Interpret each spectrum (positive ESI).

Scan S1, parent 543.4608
vs (50-100%): 507.4395 [C32H59O4+ (loss of 2 H2O)] | s (15-50%): 95.0858 [C7H11+], 121.1011 [C9H13+], 135.1167 [C10H15+], 235.2058 [C16H27O+], 237.2203 [C16H29O+], 253.2152 [C16H29O2+], 489.4286 [C32H57O3+ (loss of 3 H2O)], 525.4507 [C32H61O5+ (loss of H2O)] | m (4-15%): 81.0702 [C6H9+], 97.1013 [C7H13+], 109.1012 [C8H13+], 255.2312 [C16H31O2+], 471.4200 [C32H55O2+ (loss of H8O4)]
Likely formula C32H62O6 ([M+H]+, ion C32H63O6+). Retention 19.1 min.

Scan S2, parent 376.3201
vs (50-100%): 121.0647 [C8H9O+], 138.0911 [C8H12NO+], 376.3200 [precursor] | w (0-4%): 57.0704 [C4H9+]
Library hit: N(CCc1ccc(O)cc1)C(=O)CCCCCCCCCCCCCCC; C24H41NO2; [M+H]+. Chain, branch and double-bond positions are not determined. Retention 19.1 min.

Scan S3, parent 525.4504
vs (50-100%): 489.4288 [C32H57O3+ (loss of 2 H2O)], 507.4396 [C32H59O4+ (loss of H2O)] | s (15-50%): 69.0704 [C5H9+], 81.0701 [C6H9+], 83.0858 [C6H11+], 95.0857 [C7H11+], 97.1013 [C7H13+], 121.1012 [C9H13+], 135.1165 [C10H15+], 217.1945 [C16H25+], 235.2050 [C16H27O+], 237.2209 [C16H29O+], 253.2153 [C16H29O2+], 255.2311 [C16H31O2+]
Ion formula probably C32H61O5+. Retention 19.3 min.

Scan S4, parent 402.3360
vs (50-100%): 121.0647 [C8H9O+], 138.0910 [C8H12NO+], 402.3352 [precursor] | m (4-15%): 68.0448
Likely formula C26H43NO2 ([M+H]+, ion C26H44NO2+). Likely class: Phenols. Retention 19.3 min.

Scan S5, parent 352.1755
vs (50-100%): 167.9932 [C7H6NS2+], 334.1646 [C19H28NS2+ (loss of H2O)] | s (15-50%): 352.1758 [precursor] | m (4-15%): 69.0704 [C5H9+], 75.0263 [C3H7S+], 83.0859 [C6H11+], 91.0576 [C4H11S+], 93.0369 [C3H9OS+], 97.1014 [C7H13+], 111.1169 [C8H15+], 329.3220 | w (0-4%): 55.0547, 71.0860
Likely formula C19H29NOS2 ([M+H]+, ion C19H30NOS2+). Likely class: Benzothiazoles. Retention 19.4 min.
Candidates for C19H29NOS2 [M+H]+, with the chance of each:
1-(1,3-benzothiazol-2-ylsulfanyl)dodecan-2-ol, CCCCCCCCCCC(O)CSc1nc2ccccc2s1, p=0.47
CCCCCCCCCC(C)(O)CSc1nc2ccccc2s1 (in silico), p=0.03
none of these, p=0.50

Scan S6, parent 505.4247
vs (50-100%): 95.0857 [C7H11+], 235.2050 [C16H27O+], 487.4135 [C32H55O3+ (loss of H2O)], 505.4248 [precursor] | s (15-50%): 67.0547 [C5H7+], 81.0703 [C6H9+], 83.0859 [C6H11+], 97.1013 [C7H13+], 109.1012 [C8H13+], 121.1011 [C9H13+], 135.1166 [C10H15+], 217.1945 [C16H25+], 253.2154 [C16H29O2+], 469.4030 [C32H53O2+ (loss of 2 H2O)]
Ion formula probably C32H57O4+. Retention 19.4 min.

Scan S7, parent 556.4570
vs (50-100%): 521.4193 [C32H57O5+ (loss of H2O + NH3)] | s (15-50%): 251.2000 [C16H27O2+], 269.2110 [C16H29O3+], 503.4088 [C32H55O4+ (loss of 2 H2O + NH3)] | m (4-15%): 81.0701 [C6H9+], 95.0857 [C7H11+], 109.1010 [C8H13+], 121.1009 [C9H13+], 135.1164 [C10H15+], 215.1790 [C16H23+], 233.1897 [C16H25O+], 235.2050 [C16H27O+], 485.3999, 539.4267
Likely formula C32H58O6 ([M+NH4]+, ion C32H62NO6+). Retention 19.5 min.

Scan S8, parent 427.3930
vs (50-100%): 109.1012 [C8H13+], 427.3969 [precursor] | s (15-50%): 81.0702 [C6H9+], 95.0857 [C7H11+], 121.1010 [C9H13+], 123.1168 [C9H15+], 127.1115, 135.1167 [C10H15+], 137.1322 [C10H17+], 149.1321 [C11H17+], 177.1635 | m (4-15%): 163.1478, 217.1946 [C16H25+], 231.2099
[M+H]+ of C30H50O. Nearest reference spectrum lanosterol, CC(C)=CCCC(C)C1CCC2(C)C3=C(CCC12C)C1(C)CCC(O)C(C)(C)C1CC3; the fit is partial, so an isomer is as likely. Belongs to Prenol lipids. Retention 19.6 min.

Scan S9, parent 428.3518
vs (50-100%): 428.3507 [precursor] | s (15-50%): 121.0647 [C8H9O+] | m (4-15%): 109.1012 [C8H13+], 308.2942 [C20H38NO+] | w (0-4%): 81.0703 [C6H9+], 83.0857 [C6H11+], 95.0856 [C7H11+], 121.1007, 123.1165 [C9H15+], 127.1116 [C8H15O+], 135.1171 [C10H15+], 137.1323 [C10H17+], 138.1354, 149.1321 [C11H17+]
Ion formula probably C28H46NO2+. Retention 19.7 min.

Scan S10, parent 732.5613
vs (50-100%): 570.5082 [C34H68NO5+] | s (15-50%): 60.0450 [C2H6NO+], 262.2523 [C18H32N+], 280.2630 [C18H34NO+], 298.2734 [C18H36NO2+], 552.4977 [C34H66NO4+] | m (4-15%): 68.9772, 81.0701 [C6H9+], 95.0859 [C7H11+], 107.0857 [C8H11+], 263.2358 [C18H31O+], 272.2579 [C16H34NO2+], 314.2675, 534.4845
Likely formula C40H77NO10 ([M+H]+, ion C40H78NO10+). Likely class: Sphingolipids. Retention 19.8 min.

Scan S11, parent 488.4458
vs (50-100%): 121.0648 [C8H9O+], 138.0911 [C8H12NO+], 488.4452 [precursor] | m (4-15%): 57.0705 [C4H9+]
Composition C32H58NO2+; not identified further. Retention 19.9 min.

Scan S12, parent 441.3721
vs (50-100%): 81.0702 [C6H9+], 95.0857 [C7H11+], 109.1012 [C8H13+], 441.3711 [precursor] | s (15-50%): 69.0704 [C5H9+], 107.0856 [C8H11+], 121.1012 [C9H13+], 123.1169 [C9H15+], 135.1162 [C10H15+], 137.1323 [C10H17+], 147.1167 [C11H15+], 149.1322 [C11H17+], 177.1639 [C13H21+], 423.3603
Composition C30H49O2+; not identified further. Likely class: Prenol lipids. Retention 19.9 min.

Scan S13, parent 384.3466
vs (50-100%): 338.3407 [C22H44NO+ (loss of CH2O2)] | s (15-50%): 100.0759 [C5H10NO+] | m (4-15%): 69.0702 [C5H9+], 71.0858 [C5H11+], 81.0700 [C6H9+], 83.0860 [C6H11+], 97.1013 [C7H13+], 109.1010 [C8H13+], 303.3039 [C22H39+ (loss of CH7NO3)], 321.3150 [C22H41O+ (loss of CH5NO2)] | w (0-4%): 57.0704, 111.1168, 135.1167, 149.1318
Likely formula C23H45NO3 ([M+H]+, ion C23H46NO3+). Retention 19.9 min.

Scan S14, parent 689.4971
vs (50-100%): 147.0437 [C9H7O2+], 507.4396 [C32H59O4+] | s (15-50%): 135.1170 [C10H15+], 235.2044 [C16H27O+], 489.4283 [C32H57O3+], 525.4519 [C32H61O5+] | m (4-15%): 95.0860 [C7H11+], 97.1014 [C7H13+], 109.1010 [C8H13+], 121.1010 [C9H13+], 237.2207 [C16H29O+], 253.2151 [C16H29O2+], 255.2313 [C16H31O2+], 471.4192 [C32H55O2+]
Likely formula C41H68O8 ([M+H]+, ion C41H69O8+). Retention 20.0 min.

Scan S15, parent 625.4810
vs (50-100%): 181.1219 [C11H17O2+] | s (15-50%): 111.0440 [C6H7O2+], 301.1789 [C19H25O3+], 319.1903 [C19H27O4+], 625.4778 [precursor] | m (4-15%): 95.0858 [C7H11+], 109.1011 [C8H13+], 135.1165 [C10H15+], 163.1110 [C11H15O+], 183.1374 [C11H19O2+], 231.1007 [C14H15O3+], 347.1841 [C20H27O5+], 565.4642, 607.4697 [C40H63O4+ (loss of H2O)]
Ion formula probably C40H65O5+. Retention 20.0 min.

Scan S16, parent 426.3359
vs (50-100%): 426.3351 [precursor] | s (15-50%): 121.0647 [C8H9O+] | m (4-15%): 306.2780 [C20H36NO+] | w (0-4%): 86.0601 [C4H8NO+], 97.0022, 110.0605 [C6H8NO+], 230.1162, 408.3733
Composition C28H44NO2+; not identified further. Retention 20.3 min.

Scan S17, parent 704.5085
vs (50-100%): 505.4240 [C32H57O4+] | s (15-50%): 121.1010 [C9H13+], 147.0437 [C9H7O2+], 217.1948 [C16H25+], 235.2051 [C16H27O+], 253.2159 [C16H29O2+], 271.2261 [C16H31O3+], 487.4127 [C32H55O3+], 523.4371 [C35H57NO2+•] | m (4-15%): 95.0858 [C7H11+], 97.1015 [C7H13+], 109.1015 [C8H13+], 135.1170 [C10H15+], 417.2633 [C25H37O5+]
Composition C41H70NO8+; not identified further. Retention 20.5 min.

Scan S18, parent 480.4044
vs (50-100%): 463.3770 [C29H51O4+ (loss of NH3)] | s (15-50%): 57.0704 [C4H9+], 68.0502, 71.0498 [C4H7O+], 71.0860 [C5H11+], 83.0858 [C6H11+], 97.1014 [C7H13+], 109.1012 [C8H13+], 125.0594 [C7H9O2+], 127.0389 [C6H7O3+], 167.0698 [C9H11O3+], 337.3443, 403.3575 [C27H47O2+ (loss of C2H7NO2)], 462.3950 [C29H52NO3+ (loss of H2O)]
Composition C29H54NO4+; not identified further. Retention 20.5 min.

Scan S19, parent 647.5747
vs (50-100%): 81.0702 [C6H9+], 95.0857 [C7H11+], 109.1012 [C8H13+], 121.1010 [C9H13+], 123.1167 [C9H15+], 135.1167 [C10H15+], 149.1321 [C11H17+], 629.5647 [C45H73O+ (loss of H2O)] | s (15-50%): 69.0703 [C5H9+], 107.0855 [C8H11+], 147.1165 [C11H15+], 161.1322 [C12H17+], 163.1481 [C12H19+], 647.5687 [precursor]
Ion formula probably C45H75O2+. This ion alone may not settle the call. Retention 20.6 min.

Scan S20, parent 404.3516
vs (50-100%): 121.0647 [C8H9O+] | s (15-50%): 138.0910 [C8H12NO+], 404.3513 [precursor] | m (4-15%): 57.0703 [C4H9+], 71.0858 [C5H11+]
Likely formula C26H45NO2 ([M+H]+, ion C26H46NO2+). Likely class: Phenols. Retention 20.6 min.

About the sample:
Species: Solanum caavurana
Acquired on: Q Exactive Plus
Study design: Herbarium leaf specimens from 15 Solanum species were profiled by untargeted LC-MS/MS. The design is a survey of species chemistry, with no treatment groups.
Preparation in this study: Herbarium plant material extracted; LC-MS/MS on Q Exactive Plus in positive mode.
Material: herbarium plant specimen
Method: positive mode, Q Exactive Plus
Title: RFA Herbarium Solanum samples 2018
